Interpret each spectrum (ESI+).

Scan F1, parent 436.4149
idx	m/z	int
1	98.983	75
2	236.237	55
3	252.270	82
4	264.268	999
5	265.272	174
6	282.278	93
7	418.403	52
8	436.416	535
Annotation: Fragments: 418.403 C28H52NO+, 282.278 C18H36NO+, 264.268 C18H34N+, 236.237 C16H30N+. Ion formula C28H54NO2+; adduct and structure open. Class: Sphingolipids. Confidence 0.93. Elutes at 8.4 min.

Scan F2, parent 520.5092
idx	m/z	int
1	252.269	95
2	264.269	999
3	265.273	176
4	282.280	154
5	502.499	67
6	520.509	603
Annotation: Ion formula C34H66NO2+; adduct and structure open. Confidence 1.00. Elutes at 10.0 min.

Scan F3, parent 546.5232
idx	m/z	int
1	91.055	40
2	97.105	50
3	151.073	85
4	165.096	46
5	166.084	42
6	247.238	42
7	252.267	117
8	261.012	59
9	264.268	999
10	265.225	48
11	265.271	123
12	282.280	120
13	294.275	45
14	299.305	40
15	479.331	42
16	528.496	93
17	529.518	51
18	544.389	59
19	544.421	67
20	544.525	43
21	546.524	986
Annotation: Fragments: 264.268 C18H34N+, 252.267 C17H34N+. Tentative composition C36H68NO2+. Confidence 0.90. Elutes at 10.0 min.

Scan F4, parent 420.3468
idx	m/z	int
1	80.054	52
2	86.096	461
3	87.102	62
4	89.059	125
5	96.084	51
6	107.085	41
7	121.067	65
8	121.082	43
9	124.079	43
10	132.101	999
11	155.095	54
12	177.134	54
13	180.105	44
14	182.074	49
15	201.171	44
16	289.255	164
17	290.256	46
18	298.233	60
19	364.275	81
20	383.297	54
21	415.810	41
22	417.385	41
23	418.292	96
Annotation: Assigned ions: 132.101 C6H14NO2+, 107.085 C8H11+, 86.096 C5H12N+. C26H46NO3+; most likely C26H45NO3 as [M+H]+. No structure assigned. Confidence 0.93. Elutes at 7.5 min.

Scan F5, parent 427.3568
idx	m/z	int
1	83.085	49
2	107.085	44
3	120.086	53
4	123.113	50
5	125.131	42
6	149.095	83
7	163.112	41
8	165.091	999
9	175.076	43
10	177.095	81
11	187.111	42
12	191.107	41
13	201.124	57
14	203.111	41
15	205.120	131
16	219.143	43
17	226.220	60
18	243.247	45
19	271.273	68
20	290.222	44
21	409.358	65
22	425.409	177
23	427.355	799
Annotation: Peaks explained: 165.091 C10H13O2+, 149.095 C10H13O+, 107.085 C8H11+, 83.085 C6H11+. C29H47O2+; most likely C29H46O2 as [M+H]+. No structure assigned. Confidence 0.98. Elutes at 7.5 min.
Ranked candidates for C29H46O2 [M+H]+: CC(C)=CCCC(C)=CCCC(C)CCCC1(C)CCc2c(C)c(O)c(C)c(C)c2O1 (0.32); Cc1c(C)c2c(c(C)c1O)CCC(C)(CCCC(C)CC=CC(C)C=CCC(C)C)O2 (0.09); C=CC(C(C)CCC=C(C)CCCC(C)C)C1(C)CCc2c(C)c(O)c(C)c(C)c2O1 (0.09); not listed (0.50)

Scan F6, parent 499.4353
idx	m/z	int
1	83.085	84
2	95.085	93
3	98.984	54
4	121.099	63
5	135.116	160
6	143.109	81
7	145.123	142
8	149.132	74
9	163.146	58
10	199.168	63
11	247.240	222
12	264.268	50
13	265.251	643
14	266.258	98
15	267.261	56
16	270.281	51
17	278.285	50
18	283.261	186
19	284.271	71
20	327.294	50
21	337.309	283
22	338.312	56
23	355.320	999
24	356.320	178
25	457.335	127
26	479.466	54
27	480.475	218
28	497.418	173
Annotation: Peaks explained: 355.320 C22H43O3+, 337.309 C22H41O2+, 265.251 C18H33O+, 135.116 C10H15+. C30H59O5+; most likely C30H58O5 as [M+H]+. No structure assigned. Confidence 0.93. Elutes at 9.1 min.

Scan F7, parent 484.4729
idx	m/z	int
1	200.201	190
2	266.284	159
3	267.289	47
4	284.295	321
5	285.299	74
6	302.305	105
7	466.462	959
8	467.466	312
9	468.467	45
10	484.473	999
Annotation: Main product ions: 466.462 C30H60NO2+, 302.305 C18H40NO2+, 284.295 C18H38NO+, 266.284 C18H36N+, 200.201 C12H26NO+. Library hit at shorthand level: Cer 30:0;O2 | C30H61NO3 | [M+H]+. Sum composition; the individual chains are not resolved. Elutes at 9.0 min.

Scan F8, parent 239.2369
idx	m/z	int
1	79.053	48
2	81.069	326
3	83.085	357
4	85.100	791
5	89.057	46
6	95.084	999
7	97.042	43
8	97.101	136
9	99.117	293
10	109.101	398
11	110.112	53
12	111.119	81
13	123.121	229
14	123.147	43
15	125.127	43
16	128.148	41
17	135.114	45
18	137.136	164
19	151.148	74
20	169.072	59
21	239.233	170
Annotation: Ion formula C16H31O+; adduct and structure open. Possibly formed in the source. Confidence 0.93. Elutes at 7.7 min.

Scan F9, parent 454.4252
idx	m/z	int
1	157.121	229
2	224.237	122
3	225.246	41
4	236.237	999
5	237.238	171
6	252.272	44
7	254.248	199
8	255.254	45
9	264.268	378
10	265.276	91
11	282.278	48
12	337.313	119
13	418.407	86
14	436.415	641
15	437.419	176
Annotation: Main product ions: 436.415 C28H54NO2+, 264.268 C18H34N+, 236.237 C16H30N+. [M+H]+ of Cer 28:1;O2, C28H55NO3 (rule-based lipid annotation). Only the total of carbons and double bonds is known. Elutes at 8.3 min.

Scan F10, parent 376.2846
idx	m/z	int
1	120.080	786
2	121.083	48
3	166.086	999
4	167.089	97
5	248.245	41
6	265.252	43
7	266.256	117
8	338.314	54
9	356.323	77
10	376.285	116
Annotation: Marker ions: 120.080 phenylalanine immonium. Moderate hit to N-Tetradecanoylphenylalanine, CCCCCCCCCCCCCC(=O)NC(Cc1ccccc1)C(=O)O; C23H37NO3 as [M+H]+. The formula is firmer than the structure. The spectrum does not place double bonds or branches. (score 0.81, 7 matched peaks). Elutes at 7.0 min.

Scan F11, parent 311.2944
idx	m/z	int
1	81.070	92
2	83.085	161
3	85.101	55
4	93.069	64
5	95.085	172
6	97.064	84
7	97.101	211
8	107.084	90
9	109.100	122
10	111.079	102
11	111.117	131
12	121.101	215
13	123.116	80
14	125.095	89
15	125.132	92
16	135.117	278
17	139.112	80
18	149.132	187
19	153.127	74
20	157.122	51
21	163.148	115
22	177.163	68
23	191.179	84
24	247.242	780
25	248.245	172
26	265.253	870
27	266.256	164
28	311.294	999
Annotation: Main product ions: 265.253 C18H33O+, 135.117 C10H15+, 121.101 C9H13+, 97.101 C7H13+. Ion formula C20H39O2+; adduct and structure open. Class: Fatty Acyls. Confidence 1.00. Elutes at 7.7 min.

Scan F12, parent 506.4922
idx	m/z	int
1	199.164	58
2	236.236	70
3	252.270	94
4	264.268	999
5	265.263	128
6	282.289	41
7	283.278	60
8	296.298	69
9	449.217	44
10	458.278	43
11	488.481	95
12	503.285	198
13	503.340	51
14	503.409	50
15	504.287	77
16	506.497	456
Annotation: Assigned ions: 488.481 C33H62NO+, 264.268 C18H34N+, 236.236 C16H30N+. Tentative composition C33H64NO2+. Class: Sphingolipids. Confidence 0.74. Elutes at 9.5 min.

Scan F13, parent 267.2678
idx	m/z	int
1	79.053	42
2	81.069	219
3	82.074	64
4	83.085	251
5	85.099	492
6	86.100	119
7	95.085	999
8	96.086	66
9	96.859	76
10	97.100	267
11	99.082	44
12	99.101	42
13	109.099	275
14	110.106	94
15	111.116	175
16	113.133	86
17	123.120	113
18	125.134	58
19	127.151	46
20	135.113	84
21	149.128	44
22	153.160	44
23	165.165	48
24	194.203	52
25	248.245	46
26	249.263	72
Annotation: Ion formula C18H35O+; adduct and structure open. This ion alone may not settle the call. Confidence 0.93. Elutes at 8.2 min.

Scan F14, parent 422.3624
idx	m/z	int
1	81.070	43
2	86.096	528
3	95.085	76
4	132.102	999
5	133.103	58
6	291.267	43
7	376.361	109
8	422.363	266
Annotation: Peaks explained: 132.102 C6H14NO2+, 95.085 C7H11+, 86.096 C5H12N+, 81.070 C6H9+. C26H47NO3, seen as [M+H]+: FA 20:2 amide of leucine. The chain is known only by its carbons and double bonds. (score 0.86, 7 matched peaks). Elutes at 7.8 min.

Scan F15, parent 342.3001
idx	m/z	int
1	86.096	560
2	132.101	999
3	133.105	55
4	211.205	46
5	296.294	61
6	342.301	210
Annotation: Peaks explained: 296.294 C19H38NO+, 132.101 C6H14NO2+, 86.096 C5H12N+. C20H40NO3+; most likely C20H39NO3 as [M+H]+. No structure assigned. Confidence 0.99. Elutes at 7.0 min.
Ranked candidates for C20H39NO3 [M+H]+: Leu-C14:0, CCCCCCCCCCCCCC(=O)NC(CC(C)C)C(=O)O (0.30); not listed (0.70)

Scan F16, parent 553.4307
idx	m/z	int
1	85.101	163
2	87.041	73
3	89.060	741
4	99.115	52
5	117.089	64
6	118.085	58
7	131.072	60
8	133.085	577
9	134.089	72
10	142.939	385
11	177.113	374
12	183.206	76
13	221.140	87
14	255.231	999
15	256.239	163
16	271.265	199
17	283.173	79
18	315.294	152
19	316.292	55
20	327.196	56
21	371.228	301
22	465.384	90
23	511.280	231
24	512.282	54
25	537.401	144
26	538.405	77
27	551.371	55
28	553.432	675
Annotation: Assigned ions: 255.231 C16H31O2+, 133.085 C6H13O3+, 89.060 C4H9O2+. C29H61O9+; most likely C29H60O9 as [M+H]+. No structure assigned. Class: Organooxygen compounds. Confidence 0.90. Elutes at 7.0 min.
Ranked candidates for C29H60O9 [M+H]+: CCCCCCCCCCCCCOCCOCCOCCOCCOCCOCCOCCOCCO (0.23); not listed (0.77)

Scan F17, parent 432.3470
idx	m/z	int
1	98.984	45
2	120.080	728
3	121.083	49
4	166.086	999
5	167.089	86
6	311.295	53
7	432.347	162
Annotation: Fragments: 166.086 C9H12NO2+, 120.080 C8H10N+. C27H45NO3, [M+H]+, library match (level 2). SMILES CCCCCCCCCCCCCCCCCC(=O)NC(Cc1ccccc1)C(=O)O The spectrum does not place double bonds or branches. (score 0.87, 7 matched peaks). Elutes at 8.1 min.

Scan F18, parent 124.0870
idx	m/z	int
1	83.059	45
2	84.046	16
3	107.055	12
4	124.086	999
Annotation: Ion formula C6H10N3+; adduct and structure open. Class: Diazines. Confidence 1.00. Elutes at 8.3 min.

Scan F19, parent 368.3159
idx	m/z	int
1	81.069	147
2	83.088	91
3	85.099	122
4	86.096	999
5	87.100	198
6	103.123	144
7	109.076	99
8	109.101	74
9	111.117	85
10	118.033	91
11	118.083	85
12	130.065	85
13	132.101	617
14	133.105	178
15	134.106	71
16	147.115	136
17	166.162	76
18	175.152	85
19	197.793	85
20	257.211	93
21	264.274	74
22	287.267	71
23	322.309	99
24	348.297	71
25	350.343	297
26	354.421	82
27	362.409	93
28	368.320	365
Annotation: Fragments: 147.115 C11H15+, 132.101 C6H14NO2+, 86.096 C5H12N+, 81.069 C6H9+. Ion formula C22H42NO3+; adduct and structure open. Confidence 1.00. Elutes at 7.2 min.

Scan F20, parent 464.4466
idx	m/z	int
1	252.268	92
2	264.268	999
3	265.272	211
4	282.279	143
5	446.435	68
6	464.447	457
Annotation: Fragments: 446.435 C30H56NO+, 264.268 C18H34N+, 252.268 C17H34N+. Ion formula C30H58NO2+; adduct and structure open. Confidence 0.98. Elutes at 8.8 min.

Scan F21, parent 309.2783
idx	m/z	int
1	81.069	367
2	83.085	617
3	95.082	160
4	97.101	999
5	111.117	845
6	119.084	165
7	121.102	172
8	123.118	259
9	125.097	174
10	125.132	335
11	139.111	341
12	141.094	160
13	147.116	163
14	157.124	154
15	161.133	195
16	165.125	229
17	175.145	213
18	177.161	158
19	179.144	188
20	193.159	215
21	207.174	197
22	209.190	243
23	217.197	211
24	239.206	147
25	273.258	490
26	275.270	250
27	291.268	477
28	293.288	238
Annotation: Main product ions: 291.268 C20H35O+, 139.111 C9H15O+, 111.117 C8H15+, 97.101 C7H13+, 83.085 C6H11+, 81.069 C6H9+. Ion formula C20H37O2+; adduct and structure open. Confidence 0.99. Elutes at 8.0 min.

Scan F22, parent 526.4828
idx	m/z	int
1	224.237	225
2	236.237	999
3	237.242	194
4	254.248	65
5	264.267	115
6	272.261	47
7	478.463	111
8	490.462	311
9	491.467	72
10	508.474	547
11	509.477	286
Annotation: Fragment formulas: 490.462 C32H60NO2+, 236.237 C16H30N+. Ion formula C32H64NO4+; adduct and structure open. Confidence 1.00. Elutes at 9.0 min.

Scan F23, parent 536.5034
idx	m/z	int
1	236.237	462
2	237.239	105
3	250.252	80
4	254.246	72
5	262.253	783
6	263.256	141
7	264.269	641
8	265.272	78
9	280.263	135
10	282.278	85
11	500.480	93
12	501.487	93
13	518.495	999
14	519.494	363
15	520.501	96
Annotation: Assigned ions: 280.263 C18H34NO+, 264.269 C18H34N+, 262.253 C18H32N+, 236.237 C16H30N+. Cer 34:2;O2, C34H65NO3, [M+H]+; ceramide by its class-specific fragments. Only the total of carbons and double bonds is known. Elutes at 9.4 min.

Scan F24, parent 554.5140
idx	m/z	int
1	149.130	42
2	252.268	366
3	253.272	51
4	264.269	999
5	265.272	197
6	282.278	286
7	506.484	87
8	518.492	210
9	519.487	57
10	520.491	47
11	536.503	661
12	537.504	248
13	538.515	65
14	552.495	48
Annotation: Fragment formulas: 536.503 C34H66NO3+, 518.492 C34H64NO2+, 282.278 C18H36NO+, 264.269 C18H34N+, 252.268 C17H34N+. C34H68NO4+; most likely C34H67NO4 as [M+H]+. No structure assigned. Confidence 0.97. Elutes at 9.6 min.

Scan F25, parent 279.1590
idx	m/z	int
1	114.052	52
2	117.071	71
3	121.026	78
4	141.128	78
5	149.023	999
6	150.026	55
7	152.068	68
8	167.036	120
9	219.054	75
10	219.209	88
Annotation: C16H23O4+; most likely C16H22O4 as [M+H]+. No structure assigned. Confidence 0.96. Elutes at 8.4 min.
Ranked candidates for C16H22O4 [M+H]+: Diisobutyl phthalate, CC(C)COC(=O)c1ccccc1C(=O)OCC(C)C (0.30); di-sec-butyl phthalate, CCC(C)OC(=O)c1ccccc1C(=O)OC(C)CC (0.10); 2-(4-methylheptan-2-yloxycarbonyl)benzoic acid, CCCC(C)CC(C)OC(=O)c1ccccc1C(=O)O (0.03); not listed (0.57)

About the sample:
Organism: Homo sapiens
Acquired on: maXis
Study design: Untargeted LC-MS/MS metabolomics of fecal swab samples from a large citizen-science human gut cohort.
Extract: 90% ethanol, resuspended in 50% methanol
Clinical group: unhealthy (not otherwise specified)
Material: feces
Project: AmericanGut3K dataset
Tags: Fecal
